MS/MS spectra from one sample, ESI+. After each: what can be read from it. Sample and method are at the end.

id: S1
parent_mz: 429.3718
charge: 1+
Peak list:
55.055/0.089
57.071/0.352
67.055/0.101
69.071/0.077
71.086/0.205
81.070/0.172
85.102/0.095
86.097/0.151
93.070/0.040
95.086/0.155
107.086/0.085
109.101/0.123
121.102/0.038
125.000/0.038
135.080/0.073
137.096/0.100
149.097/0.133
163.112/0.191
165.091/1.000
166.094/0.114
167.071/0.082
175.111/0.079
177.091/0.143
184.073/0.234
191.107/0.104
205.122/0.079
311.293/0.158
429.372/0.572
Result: Level 4: C29H49O2+. RT = 225 s

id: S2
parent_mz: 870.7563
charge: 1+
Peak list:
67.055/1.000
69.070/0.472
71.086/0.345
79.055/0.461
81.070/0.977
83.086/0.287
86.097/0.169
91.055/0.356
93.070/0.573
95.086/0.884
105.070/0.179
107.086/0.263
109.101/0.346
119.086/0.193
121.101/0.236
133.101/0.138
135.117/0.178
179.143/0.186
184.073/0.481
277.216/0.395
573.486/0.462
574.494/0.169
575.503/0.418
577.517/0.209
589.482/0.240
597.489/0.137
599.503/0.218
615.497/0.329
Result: Level 4: C55H100NO6+. RT = 324 s

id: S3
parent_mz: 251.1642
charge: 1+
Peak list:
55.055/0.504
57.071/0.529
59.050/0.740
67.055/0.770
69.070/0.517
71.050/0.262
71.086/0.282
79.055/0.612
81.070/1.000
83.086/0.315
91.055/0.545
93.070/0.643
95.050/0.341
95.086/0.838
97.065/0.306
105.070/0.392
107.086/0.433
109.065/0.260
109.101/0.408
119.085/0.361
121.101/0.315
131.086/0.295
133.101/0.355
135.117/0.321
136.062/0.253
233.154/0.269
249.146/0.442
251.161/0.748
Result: Ion formula C15H23O3+; adduct and structure open. Confidence 1.00. RT = 153 s

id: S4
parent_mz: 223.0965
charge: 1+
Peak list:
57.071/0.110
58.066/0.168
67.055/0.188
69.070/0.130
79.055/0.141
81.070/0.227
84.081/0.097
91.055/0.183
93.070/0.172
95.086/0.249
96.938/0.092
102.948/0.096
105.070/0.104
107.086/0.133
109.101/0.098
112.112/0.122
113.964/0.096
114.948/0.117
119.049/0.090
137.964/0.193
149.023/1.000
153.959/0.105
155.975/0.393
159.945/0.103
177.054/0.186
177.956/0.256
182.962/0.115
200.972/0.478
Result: Ion formula C12H15O4+; adduct and structure open. Confidence 0.96. RT = 162 s.
Possible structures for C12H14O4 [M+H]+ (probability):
  Monobutyl phthalate, CCCCOC(=O)c1ccccc1C(=O)O (7%)
  Diethyl phthalate, CCOC(=O)c1ccccc1C(=O)OCC (5%)
  something else (88%)

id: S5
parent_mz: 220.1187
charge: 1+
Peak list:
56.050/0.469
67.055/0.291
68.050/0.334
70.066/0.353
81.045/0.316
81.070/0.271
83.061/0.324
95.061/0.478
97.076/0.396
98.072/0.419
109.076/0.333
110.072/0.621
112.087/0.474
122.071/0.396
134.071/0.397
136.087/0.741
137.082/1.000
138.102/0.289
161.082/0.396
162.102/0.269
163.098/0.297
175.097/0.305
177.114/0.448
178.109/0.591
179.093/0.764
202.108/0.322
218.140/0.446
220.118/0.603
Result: Unassigned. RT = 252 s

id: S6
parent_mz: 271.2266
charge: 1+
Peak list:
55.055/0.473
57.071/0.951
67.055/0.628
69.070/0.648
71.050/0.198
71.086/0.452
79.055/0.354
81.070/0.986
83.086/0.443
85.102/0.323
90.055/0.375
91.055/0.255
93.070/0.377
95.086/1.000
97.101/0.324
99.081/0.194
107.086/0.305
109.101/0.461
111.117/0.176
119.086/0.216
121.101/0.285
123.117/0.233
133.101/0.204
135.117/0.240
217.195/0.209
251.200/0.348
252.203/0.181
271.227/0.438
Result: Ion formula C16H31O3+; adduct and structure open. Confidence 0.99. RT = 174 s

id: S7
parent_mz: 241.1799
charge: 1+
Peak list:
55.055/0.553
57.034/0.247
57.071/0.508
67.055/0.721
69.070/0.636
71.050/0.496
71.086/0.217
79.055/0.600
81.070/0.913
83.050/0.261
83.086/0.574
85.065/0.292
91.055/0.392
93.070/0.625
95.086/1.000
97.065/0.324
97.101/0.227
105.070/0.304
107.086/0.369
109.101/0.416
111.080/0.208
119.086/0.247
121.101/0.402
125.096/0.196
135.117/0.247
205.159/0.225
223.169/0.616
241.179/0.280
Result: Ion formula C14H25O3+; adduct and structure open. Confidence 1.00. RT = 151 s

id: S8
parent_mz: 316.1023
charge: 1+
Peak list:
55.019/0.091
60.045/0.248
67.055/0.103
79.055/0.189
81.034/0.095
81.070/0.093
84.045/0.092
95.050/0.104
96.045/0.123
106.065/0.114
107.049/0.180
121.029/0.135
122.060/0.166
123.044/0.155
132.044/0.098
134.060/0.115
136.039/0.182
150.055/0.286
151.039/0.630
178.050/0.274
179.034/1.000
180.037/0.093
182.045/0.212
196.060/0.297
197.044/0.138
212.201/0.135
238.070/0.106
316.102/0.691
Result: Ion formula C13H18NO8+; adduct and structure open. May be an in-source fragment. Confidence 1.00. RT = 196 s

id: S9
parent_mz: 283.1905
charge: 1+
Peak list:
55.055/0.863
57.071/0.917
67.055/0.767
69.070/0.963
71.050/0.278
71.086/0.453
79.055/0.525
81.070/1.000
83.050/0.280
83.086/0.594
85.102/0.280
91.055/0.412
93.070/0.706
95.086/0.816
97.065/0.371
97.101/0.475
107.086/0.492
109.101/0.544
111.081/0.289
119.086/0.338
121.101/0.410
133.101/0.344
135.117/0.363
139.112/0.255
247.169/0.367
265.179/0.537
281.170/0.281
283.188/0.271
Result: Ion formula C16H27O4+; adduct and structure open. Confidence 0.99. RT = 147 s

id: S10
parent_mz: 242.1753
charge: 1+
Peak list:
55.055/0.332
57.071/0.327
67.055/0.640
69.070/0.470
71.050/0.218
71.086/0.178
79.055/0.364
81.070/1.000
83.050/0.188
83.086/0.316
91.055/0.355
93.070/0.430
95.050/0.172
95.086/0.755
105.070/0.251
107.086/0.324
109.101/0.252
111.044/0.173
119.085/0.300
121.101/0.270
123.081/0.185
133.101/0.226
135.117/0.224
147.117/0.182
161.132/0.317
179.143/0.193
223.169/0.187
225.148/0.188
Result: Ion C13H24NO3+, likely [M+NH4]+ of C13H20O3; structure open. Confidence 0.81. RT = 147 s

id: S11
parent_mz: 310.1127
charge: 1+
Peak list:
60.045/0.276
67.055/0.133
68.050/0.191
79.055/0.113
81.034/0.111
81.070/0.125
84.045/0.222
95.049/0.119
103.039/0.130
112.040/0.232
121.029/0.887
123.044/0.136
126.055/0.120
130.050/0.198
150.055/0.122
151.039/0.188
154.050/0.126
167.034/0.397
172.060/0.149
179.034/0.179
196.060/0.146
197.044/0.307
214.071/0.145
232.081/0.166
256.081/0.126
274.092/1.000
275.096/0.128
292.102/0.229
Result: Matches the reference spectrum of N-acetylneuraminate. Formula C11H19NO9, ion [M+H]+, structure CC(=O)NC1C(O)CC(O)(C(=O)O)OC1C(O)C(O)CO. Alternative with the same formula: Aceneuramic acid (CC(=O)NC(C(O)CC(=O)C(=O)O)C(O)C(O)C(O)CO). RT = 192 s

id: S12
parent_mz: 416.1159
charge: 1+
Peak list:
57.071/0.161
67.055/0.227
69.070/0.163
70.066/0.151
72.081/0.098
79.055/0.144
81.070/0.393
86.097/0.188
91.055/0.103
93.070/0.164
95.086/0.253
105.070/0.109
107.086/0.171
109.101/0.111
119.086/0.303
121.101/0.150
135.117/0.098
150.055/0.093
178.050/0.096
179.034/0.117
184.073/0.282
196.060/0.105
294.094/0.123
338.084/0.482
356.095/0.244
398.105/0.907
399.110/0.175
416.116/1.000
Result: Level 4: C21H21NO6S | [M+H]+. RT = 195 s

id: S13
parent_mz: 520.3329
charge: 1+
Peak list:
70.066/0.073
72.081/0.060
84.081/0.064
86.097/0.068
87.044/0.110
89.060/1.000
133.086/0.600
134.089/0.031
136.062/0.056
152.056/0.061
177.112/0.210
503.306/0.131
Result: Ion formula C22H50NO12+; adduct and structure open. Class: Organooxygen compounds. Confidence 0.98. RT = 133 s

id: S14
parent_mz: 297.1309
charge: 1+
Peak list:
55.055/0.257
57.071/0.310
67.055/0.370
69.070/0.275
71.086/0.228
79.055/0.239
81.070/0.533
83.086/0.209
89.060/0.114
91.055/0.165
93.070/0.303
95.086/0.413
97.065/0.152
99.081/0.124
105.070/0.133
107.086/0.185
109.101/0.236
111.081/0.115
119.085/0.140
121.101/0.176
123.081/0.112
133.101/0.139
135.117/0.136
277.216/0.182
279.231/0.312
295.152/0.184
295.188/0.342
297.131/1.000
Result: Ion formula C13H22NaO6+; adduct and structure open. This ion alone may not settle the call. Confidence 0.92. RT = 152 s

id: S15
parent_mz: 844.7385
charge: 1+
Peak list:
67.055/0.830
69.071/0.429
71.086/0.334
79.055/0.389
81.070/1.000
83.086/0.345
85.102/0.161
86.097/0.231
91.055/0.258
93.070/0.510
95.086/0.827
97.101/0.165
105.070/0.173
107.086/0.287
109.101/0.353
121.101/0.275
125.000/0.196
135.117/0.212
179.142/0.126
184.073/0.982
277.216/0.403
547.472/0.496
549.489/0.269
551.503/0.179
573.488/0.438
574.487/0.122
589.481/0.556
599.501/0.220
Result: Formula only (level 4): ion C53H98NO6+; adduct uncertain. RT = 318 s

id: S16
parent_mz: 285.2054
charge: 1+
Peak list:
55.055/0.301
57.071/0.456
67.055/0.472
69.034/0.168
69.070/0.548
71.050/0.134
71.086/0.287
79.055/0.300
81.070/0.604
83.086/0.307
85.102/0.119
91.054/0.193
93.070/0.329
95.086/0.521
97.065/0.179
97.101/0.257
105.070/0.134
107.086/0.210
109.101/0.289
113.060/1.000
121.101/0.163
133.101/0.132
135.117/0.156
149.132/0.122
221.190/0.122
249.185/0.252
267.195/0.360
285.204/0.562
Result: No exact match. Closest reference: FA 14:1 ([M+H]+ 227.2006), shifted by +58.0055 (+C2H2O2). (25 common, 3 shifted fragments) Formula C16H28O4, [M+H]+. Treat the relationship as a lead only. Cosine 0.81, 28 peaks. RT = 166 s

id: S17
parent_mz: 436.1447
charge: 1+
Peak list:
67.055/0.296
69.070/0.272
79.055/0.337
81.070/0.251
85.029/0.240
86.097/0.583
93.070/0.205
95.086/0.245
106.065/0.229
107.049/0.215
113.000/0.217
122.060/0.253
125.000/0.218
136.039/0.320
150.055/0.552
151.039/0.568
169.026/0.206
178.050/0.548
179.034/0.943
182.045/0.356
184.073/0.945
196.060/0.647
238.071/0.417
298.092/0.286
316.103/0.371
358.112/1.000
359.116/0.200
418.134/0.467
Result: Level 4: C17H26NO12+. RT = 197 s

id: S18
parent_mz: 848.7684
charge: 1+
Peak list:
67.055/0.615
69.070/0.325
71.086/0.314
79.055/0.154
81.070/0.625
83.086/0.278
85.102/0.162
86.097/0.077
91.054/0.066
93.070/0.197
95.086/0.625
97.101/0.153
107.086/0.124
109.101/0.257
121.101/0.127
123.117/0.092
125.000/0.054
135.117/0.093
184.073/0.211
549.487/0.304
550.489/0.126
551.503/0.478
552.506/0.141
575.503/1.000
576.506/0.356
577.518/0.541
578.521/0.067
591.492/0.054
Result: Level 3: TG 50:2 | C53H98O6 | [M+NH4]+. RT = 308 s

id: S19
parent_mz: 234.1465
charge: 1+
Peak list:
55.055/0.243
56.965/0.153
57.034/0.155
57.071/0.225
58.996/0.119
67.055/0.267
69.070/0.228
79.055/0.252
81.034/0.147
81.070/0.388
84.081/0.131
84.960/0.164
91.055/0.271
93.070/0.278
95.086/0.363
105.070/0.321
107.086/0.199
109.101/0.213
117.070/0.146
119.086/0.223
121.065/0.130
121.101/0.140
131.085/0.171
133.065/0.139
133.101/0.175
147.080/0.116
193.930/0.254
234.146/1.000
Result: Ion formula C12H21NNaO2+; adduct and structure open. This ion alone may not settle the call. Confidence 0.91. RT = 149 s

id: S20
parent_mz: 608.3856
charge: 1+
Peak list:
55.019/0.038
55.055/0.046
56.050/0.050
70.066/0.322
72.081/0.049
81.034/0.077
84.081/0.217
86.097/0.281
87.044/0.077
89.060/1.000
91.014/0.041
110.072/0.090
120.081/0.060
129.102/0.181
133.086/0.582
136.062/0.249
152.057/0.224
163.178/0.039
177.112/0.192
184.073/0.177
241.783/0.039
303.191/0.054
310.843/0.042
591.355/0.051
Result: Ion formula C26H58NO14+; adduct and structure open. Confidence 1.00. RT = 136 s

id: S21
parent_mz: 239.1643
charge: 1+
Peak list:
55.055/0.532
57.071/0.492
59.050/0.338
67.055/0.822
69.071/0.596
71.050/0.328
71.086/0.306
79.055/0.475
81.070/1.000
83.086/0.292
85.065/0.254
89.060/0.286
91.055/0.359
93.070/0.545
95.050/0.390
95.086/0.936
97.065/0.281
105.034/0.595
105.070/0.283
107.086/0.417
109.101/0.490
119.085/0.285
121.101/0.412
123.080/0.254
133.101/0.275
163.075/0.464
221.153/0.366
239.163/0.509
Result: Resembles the [M+H]+ spectrum of FA 18:3;O (m/z 295.2268); the precursor differs by -C4H8. 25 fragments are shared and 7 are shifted. Likely C14H22O3, observed as [M+H]+. The link is tentative. RT = 153 s

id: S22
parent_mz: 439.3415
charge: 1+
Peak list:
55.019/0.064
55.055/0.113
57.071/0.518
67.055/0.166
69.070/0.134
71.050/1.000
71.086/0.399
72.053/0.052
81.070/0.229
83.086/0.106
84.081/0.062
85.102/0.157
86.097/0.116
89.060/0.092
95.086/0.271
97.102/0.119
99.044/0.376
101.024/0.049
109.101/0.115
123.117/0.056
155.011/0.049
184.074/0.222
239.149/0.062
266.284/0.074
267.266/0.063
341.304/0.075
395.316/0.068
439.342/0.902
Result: Formula only (level 4): ion C26H47O5+; adduct uncertain. RT = 185 s

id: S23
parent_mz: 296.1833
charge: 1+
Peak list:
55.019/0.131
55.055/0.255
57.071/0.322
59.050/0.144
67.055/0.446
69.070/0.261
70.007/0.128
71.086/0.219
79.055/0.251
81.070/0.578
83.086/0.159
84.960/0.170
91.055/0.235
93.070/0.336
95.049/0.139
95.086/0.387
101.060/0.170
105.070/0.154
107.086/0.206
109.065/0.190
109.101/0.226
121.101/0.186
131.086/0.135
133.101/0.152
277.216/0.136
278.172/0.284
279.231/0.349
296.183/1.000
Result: Ion formula C14H27NNaO4+; adduct and structure open. This ion alone may not settle the call. Confidence 0.92. RT = 148 s

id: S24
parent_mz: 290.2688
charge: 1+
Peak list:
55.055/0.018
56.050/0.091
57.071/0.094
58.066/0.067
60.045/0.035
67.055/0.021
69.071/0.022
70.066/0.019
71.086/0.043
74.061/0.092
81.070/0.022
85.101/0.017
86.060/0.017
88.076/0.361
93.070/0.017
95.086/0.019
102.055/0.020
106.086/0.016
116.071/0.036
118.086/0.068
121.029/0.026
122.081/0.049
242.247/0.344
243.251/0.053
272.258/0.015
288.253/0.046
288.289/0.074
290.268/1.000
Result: Ion formula C16H36NO3+; adduct and structure open. Class: Organonitrogen compounds. Confidence 0.99. RT = 158 s

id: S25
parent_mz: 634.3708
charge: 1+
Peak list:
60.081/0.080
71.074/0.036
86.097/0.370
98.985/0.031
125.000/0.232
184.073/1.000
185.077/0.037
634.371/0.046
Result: Ion formula C31H57NO10P+; adduct and structure open. Class: Glycerophospholipids. Confidence 0.98. RT = 174 s

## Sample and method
Acquired on: Q Exactive
Method: C8 column, positive mode, Q Exactive
Run type: blank
Title: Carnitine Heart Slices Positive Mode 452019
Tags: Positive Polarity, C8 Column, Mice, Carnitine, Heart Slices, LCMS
